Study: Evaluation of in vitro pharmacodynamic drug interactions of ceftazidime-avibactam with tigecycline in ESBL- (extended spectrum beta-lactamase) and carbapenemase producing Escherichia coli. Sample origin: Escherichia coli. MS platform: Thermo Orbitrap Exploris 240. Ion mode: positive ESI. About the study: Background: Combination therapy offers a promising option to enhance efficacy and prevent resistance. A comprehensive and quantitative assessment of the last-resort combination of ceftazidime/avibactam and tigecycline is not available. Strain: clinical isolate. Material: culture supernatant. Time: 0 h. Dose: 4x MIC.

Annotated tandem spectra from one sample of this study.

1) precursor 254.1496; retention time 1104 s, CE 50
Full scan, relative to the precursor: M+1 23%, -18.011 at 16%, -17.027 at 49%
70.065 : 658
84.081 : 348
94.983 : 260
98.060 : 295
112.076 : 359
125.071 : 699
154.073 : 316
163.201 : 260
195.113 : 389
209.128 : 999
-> Ion formula C12H20N3O3+; adduct and structure open. Likely class: Carboxylic acids and derivatives. (p = 0.92).
Annotated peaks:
- 209.128 = C11H17N2O2+
- 195.113 = C10H15N2O2+
- 154.073 = C7H10N2O2+•
- 125.071 = C6H9N2O+
- 112.076 = C6H10NO+
- 98.060 = C5H8NO+
- 84.081 = C5H10N+
- 70.065 = C4H8N+

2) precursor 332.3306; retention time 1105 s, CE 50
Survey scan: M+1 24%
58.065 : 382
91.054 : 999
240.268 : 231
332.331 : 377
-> [M]+ of C23H42N: Benzyl-dimethyl-tetradecylammonium, CCCCCCCCCCCCCC[N+](C)(C)Cc1ccccc1, or an isomer much like it. Likely class: Benzene and substituted derivatives. (p = 0.97).
Annotated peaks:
- 332.331 = C23H42N+ (precursor)
- 240.268 = C16H34N+
- 91.054 = C7H7+
- 58.065 = C3H8N+
Structure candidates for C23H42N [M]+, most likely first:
- 0.97 Benzyl-dimethyl-tetradecylammonium, CCCCCCCCCCCCCC[N+](C)(C)Cc1ccccc1
- 0.03 something else

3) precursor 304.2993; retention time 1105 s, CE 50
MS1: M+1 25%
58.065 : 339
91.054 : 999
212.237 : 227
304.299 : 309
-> [M]+ of C21H38N: Benzododecinium, CCCCCCCCCCCC[N+](C)(C)Cc1ccccc1, or an isomer much like it. Likely class: Benzene and substituted derivatives. (p = 0.97).
Annotated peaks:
- 304.299 = C21H38N+ (precursor)
- 212.237 = C14H30N+
- 91.054 = C7H7+
- 58.065 = C3H8N+
Structure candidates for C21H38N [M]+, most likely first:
- 0.97 Benzododecinium, CCCCCCCCCCCC[N+](C)(C)Cc1ccccc1
- 0.03 something else

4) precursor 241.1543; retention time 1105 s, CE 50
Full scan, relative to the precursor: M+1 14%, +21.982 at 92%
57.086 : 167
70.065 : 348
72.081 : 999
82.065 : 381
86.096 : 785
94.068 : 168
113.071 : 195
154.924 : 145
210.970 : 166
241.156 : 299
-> Ion formula C12H21N2O3+; adduct and structure open. Likely class: Carboxylic acids and derivatives. (p = 1.00).
Annotated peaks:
- 241.156 = C12H21N2O3+ (precursor)
- 113.071 = C5H9N2O+
- 86.096 = C5H12N+
- 82.065 = C5H8N+
- 72.081 = C4H10N+
- 70.065 = C4H8N+

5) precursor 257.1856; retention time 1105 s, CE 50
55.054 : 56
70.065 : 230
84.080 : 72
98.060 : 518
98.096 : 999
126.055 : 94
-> Ion formula C13H25N2O3+; adduct and structure open. Likely class: Carboxylic acids and derivatives. (p = 0.97).
Annotated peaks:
- 126.055 = C6H8NO2+
- 98.096 = C6H12N+
- 98.060 = C5H8NO+
- 84.080 = C5H10N+
- 70.065 = C4H8N+
- 55.054 = C4H7+

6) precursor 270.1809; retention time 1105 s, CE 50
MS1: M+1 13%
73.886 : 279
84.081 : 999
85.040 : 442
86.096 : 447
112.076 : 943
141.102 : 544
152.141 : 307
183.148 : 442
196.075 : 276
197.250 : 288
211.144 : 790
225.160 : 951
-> Ion formula C13H24N3O3+; adduct and structure open. Likely class: Carboxylic acids and derivatives. (p = 0.94).
Annotated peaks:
- 225.160 = C12H21N2O2+
- 211.144 = C11H19N2O2+
- 141.102 = C7H13N2O+
- 112.076 = C6H10NO+
- 86.096 = C5H12N+
- 85.040 = C3H5N2O+
- 84.081 = C5H10N+

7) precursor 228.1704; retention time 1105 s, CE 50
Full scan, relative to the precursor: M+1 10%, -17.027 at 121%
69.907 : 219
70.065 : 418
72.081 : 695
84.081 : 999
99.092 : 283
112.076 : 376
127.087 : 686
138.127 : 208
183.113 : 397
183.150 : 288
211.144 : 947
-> Ion formula C11H22N3O2+; adduct and structure open. (p = 0.97).
Annotated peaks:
- 211.144 = C11H19N2O2+
- 183.113 = C9H15N2O2+
- 138.127 = C9H16N+
- 127.087 = C6H11N2O+
- 112.076 = C6H10NO+
- 99.092 = C5H11N2+
- 84.081 = C5H10N+
- 72.081 = C4H10N+
- 70.065 = C4H8N+

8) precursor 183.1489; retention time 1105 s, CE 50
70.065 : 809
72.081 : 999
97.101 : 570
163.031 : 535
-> Likely formula C10H18N2O ([M+H]+, ion C10H19N2O+). Likely class: Carboxylic acids and derivatives. (p = 0.91).
Annotated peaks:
- 97.101 = C7H13+
- 72.081 = C4H10N+
- 70.065 = C4H8N+
Structure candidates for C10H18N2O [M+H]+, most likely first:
- 0.15 1-(4-ethyl-3-propyl-3,4-dihydropyrazol-2-yl)ethanone, CCCC1C(CC)C=NN1C(C)=O
- 0.85 something else

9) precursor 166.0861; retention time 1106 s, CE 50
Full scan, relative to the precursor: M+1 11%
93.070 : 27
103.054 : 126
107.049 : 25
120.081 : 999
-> C9H11NO2, seen as [M+H]+. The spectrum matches Phenylalanine, NC(Cc1ccccc1)C(=O)O (MSI level 2). Belongs to Carboxylic acids and derivatives.
Annotated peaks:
- 120.081 = C8H10N+
- 107.049 = C7H7O+
- 103.054 = C8H7+
- 93.070 = C7H9+

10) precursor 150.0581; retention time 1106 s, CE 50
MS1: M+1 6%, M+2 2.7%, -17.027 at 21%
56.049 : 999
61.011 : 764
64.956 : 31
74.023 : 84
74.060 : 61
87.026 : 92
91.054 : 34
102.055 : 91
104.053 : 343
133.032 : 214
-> Methionine, C5H11NO2S, [M+H]+, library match (level 2). SMILES CSCCC(N)C(=O)O. (Organic acids and derivatives / Carboxylic acids and derivatives).
Annotated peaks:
- 133.032 = C5H9O2S+
- 104.053 = C4H10NS+
- 102.055 = C4H8NO2+
- 87.026 = C4H7S+
- 74.060 = C3H8NO+
- 74.023 = C2H4NO2+
- 61.011 = C2H5S+
- 56.049 = C3H6N+

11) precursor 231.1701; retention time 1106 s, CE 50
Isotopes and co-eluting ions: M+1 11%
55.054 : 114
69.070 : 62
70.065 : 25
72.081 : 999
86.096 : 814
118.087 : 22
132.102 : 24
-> Level 2: ValylIsoleucine | C11H22N2O3 | [M+H]+ | CCC(C)C(NC(=O)C(N)C(C)C)C(=O)O Isomers are not excluded. Belongs to Organic acids and derivatives / Carboxylic acids and derivatives.
Annotated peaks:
- 132.102 = C6H14NO2+
- 86.096 = C5H12N+
- 72.081 = C4H10N+
- 70.065 = C4H8N+
- 55.054 = C4H7+

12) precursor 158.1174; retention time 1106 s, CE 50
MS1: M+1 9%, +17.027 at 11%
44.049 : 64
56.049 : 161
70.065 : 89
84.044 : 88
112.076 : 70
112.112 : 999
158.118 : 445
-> Likely formula C8H15NO2 ([M+H]+, ion C8H16NO2+). Likely class: Carboxylic acids and derivatives. (p = 0.83).
Annotated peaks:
- 158.118 = C8H16NO2+ (precursor)
- 112.112 = C7H14N+
- 112.076 = C6H10NO+
- 84.044 = C4H6NO+
- 70.065 = C4H8N+
- 56.049 = C3H6N+
- 44.049 = C2H6N+
Structure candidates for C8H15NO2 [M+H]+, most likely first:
- 0.18 2-(ethenylamino)-4-methylpentanoic acid, C=CNC(CC(C)C)C(=O)O
- 0.09 2-methyl-4-(2-methylpropyl)-1,3-oxazolidin-5-one, CC(C)CC1NC(C)OC1=O
- 0.06 2-(pentylideneamino)propanoic acid, CCCCC=NC(C)C(=O)O
- 0.05 C=CNC(C(=O)O)C(C)CC (in silico)
- 0.62 something else

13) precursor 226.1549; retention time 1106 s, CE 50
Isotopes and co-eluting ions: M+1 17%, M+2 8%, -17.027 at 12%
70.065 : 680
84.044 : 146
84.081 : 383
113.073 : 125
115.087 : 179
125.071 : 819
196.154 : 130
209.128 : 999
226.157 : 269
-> Likely formula C11H19N3O2 ([M+H]+, ion C11H20N3O2+). Likely class: Carboxylic acids and derivatives. (p = 0.80).
Annotated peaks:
- 226.157 = C11H20N3O2+ (precursor)
- 209.128 = C11H17N2O2+
- 125.071 = C6H9N2O+
- 115.087 = C5H11N2O+
- 84.081 = C5H10N+
- 84.044 = C4H6NO+
- 70.065 = C4H8N+
Structure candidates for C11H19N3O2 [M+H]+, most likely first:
- 0.30 NCCCCC1NC(=O)C2CCCN2C1=O
- 0.70 something else

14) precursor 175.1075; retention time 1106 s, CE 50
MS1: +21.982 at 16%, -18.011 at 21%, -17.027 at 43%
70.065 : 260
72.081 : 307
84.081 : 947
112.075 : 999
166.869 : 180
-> Ion formula C7H15N2O3+; adduct and structure open. Likely class: Carboxylic acids and derivatives. (p = 0.99).
Annotated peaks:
- 112.075 = C6H10NO+
- 84.081 = C5H10N+
- 72.081 = C4H10N+
- 70.065 = C4H8N+
Structure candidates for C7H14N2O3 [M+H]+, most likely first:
- 0.20 N-epsilon-Formyl-L-lysine, NC(CCCCNC=O)C(=O)O
- 0.80 something else

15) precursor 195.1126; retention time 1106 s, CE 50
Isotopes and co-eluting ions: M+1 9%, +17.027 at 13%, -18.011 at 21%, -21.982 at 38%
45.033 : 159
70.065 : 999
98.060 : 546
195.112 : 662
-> Ion formula C10H15N2O2+; adduct and structure open. (p = 0.99).
Annotated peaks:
- 195.112 = C10H15N2O2+ (precursor)
- 98.060 = C5H8NO+
- 70.065 = C4H8N+
- 45.033 = C2H5O+

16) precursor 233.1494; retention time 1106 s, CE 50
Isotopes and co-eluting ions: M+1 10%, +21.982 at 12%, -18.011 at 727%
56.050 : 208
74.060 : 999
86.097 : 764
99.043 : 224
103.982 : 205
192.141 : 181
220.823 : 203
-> Likely formula C10H20N2O4 ([M+H]+, ion C10H21N2O4+). Likely class: Carboxylic acids and derivatives. (p = 0.96).
Annotated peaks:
- 99.043 = C5H7O2+
- 86.097 = C5H12N+
- 74.060 = C3H8NO+
- 56.050 = C3H6N+
Structure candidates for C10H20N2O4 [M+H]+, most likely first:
- 0.11 Threonylleucine, CC(C)CC(NC(=O)C(N)C(C)O)C(=O)O
- 0.05 Thr-Ile, CCC(C)C(NC(=O)C(N)C(C)O)C(=O)O
- 0.84 something else

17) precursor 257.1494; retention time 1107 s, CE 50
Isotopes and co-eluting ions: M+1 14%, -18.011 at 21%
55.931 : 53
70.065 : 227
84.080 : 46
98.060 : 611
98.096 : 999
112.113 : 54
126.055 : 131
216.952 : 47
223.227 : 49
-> Likely formula C12H20N2O4 ([M+H]+, ion C12H21N2O4+). Likely class: Carboxylic acids and derivatives. (p = 0.76).
Annotated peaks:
- 126.055 = C6H8NO2+
- 112.113 = C7H14N+
- 98.096 = C6H12N+
- 98.060 = C5H8NO+
- 84.080 = C5H10N+
- 70.065 = C4H8N+
Structure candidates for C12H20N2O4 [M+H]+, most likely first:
- 0.10 CCC(C)C(NC(=O)CN1CCCC1=O)C(=O)O
- 0.06 CC(C)CC(NC(=O)C1CCCN1C=O)C(=O)O (in silico)
- 0.05 CCC(C)C(NC(=O)C1CCCN1C=O)C(=O)O (in silico)
- 0.03 CC(C)CC(NC(=O)CN1CCCC1=O)C(=O)O
- 0.76 something else

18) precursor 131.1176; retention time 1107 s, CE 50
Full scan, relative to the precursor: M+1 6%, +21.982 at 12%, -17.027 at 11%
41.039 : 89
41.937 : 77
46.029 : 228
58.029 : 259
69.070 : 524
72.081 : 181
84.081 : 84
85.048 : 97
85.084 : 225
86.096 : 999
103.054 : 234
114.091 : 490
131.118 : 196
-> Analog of C3 1 N-Acyl Cadaverine (C=CC(=O)NCCCCCN); mass difference -26.0157, -C2H2. So [M+H]+ of C6H14N2O. Treat the relationship as a lead only.
Annotated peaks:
- 131.118 = C6H15N2O+ (precursor)
- 114.091 = C6H12NO+
- 86.096 = C5H12N+
- 84.081 = C5H10N+
- 72.081 = C4H10N+
- 69.070 = C5H9+
- 58.029 = C2H4NO+
- 46.029 = CH4NO+
